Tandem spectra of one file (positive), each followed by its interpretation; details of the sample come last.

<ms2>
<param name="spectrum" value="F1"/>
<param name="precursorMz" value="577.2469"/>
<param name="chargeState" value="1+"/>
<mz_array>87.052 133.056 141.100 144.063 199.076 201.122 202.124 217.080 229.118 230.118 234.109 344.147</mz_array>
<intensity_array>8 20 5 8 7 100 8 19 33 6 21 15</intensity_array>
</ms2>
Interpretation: Likely formula C22H36N6O12 ([M+H]+, ion C22H37N6O12+). Likely class: Polypeptides. Estimated probability 0.97. Retention time: 80 s.
Peak formulas, by exact mass: 199.076: C13H11O2+; 217.080: C6H11N5O4+•; 229.118: C10H17N2O4+; 230.118: C14H16NO2+; 234.109: C8H16N3O5+; 344.147: C16H24O8+•

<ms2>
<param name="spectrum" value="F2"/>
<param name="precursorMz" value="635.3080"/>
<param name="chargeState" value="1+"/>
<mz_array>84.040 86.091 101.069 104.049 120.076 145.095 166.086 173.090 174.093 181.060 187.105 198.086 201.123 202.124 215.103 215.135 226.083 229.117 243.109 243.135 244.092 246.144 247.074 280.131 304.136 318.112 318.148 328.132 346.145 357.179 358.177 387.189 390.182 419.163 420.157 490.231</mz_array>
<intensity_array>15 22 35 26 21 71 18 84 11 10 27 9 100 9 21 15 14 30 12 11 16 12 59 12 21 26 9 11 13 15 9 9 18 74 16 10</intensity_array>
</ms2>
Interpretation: Formula only (level 4): C33H37F3N8O2, [M+H]+. Retention time: 218 s.
Peak formulas, by exact mass: 104.049: C7H6N+; 166.086: C9H12NO2+; 215.103: C10H11N6+; 215.135: C11H17F2N2+; 244.092: C10H11F3N4+•; 246.144: C8H19F3N3O2+; 304.136: C15H16F2N5+; 346.145: C20H17FN5+; 390.182: C23H25F3O2+•

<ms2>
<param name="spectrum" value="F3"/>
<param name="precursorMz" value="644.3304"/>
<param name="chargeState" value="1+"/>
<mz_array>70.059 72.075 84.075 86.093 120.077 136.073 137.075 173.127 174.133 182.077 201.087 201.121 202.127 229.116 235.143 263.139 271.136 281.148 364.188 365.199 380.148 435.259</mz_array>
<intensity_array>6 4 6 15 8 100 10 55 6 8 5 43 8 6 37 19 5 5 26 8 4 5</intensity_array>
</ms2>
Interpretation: Likely formula C32H45N5O9 ([M+H]+, ion C32H46N5O9+). Estimated probability 0.97. Retention time: 234 s.
Peak formulas, by exact mass: 182.077: C4H12N3O5+; 201.087: C8H13N2O4+; 235.143: C11H17N5O+•; 263.139: C14H19N2O3+

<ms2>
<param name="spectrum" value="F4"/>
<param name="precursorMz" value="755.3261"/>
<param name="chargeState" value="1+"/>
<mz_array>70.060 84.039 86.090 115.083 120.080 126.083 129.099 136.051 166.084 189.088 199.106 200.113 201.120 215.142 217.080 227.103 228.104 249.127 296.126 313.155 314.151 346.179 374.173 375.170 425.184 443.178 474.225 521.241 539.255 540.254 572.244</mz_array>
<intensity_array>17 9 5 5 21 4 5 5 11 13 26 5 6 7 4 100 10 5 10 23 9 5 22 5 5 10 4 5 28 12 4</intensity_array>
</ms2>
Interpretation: Likely formula C36H46N6O12 ([M+H]+, ion C36H47N6O12+). Estimated probability 0.95. Retention time: 261 s.
Chance of each structure for C36H46N6O12 [M+H]+: NC(CO)C(=O)NC(CCC(=O)O)C(=O)N1CCCC1C(=O)NC(CCC(=O)O)C(=O)NC(Cc1ccccc1)C(=O)NC(Cc1ccccc1)C(=O)O (in silico) (0.11); none of these (0.89)
Peak formulas, by exact mass: 136.051: C6H6N3O+; 199.106: C7H13N5O2+•; 215.142: C15H19O+; 249.127: C18H17O+; 313.155: C18H21N2O3+; 314.151: C17H20N3O3+; 375.170: C23H23N2O3+; 443.178: C18H27N4O9+; 521.241: C28H33N4O6+; 540.254: C25H38N3O10+

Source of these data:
Species: Homo sapiens
Mass spectrometer: maXis
Clinical group: cystic fibrosis
Method: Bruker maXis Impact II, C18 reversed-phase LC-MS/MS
Material: sputum
Extract: ethyl acetate and methanol
Data set: Longitudinal CF Sputum Samples
Keywords: Cystic Fibrosis
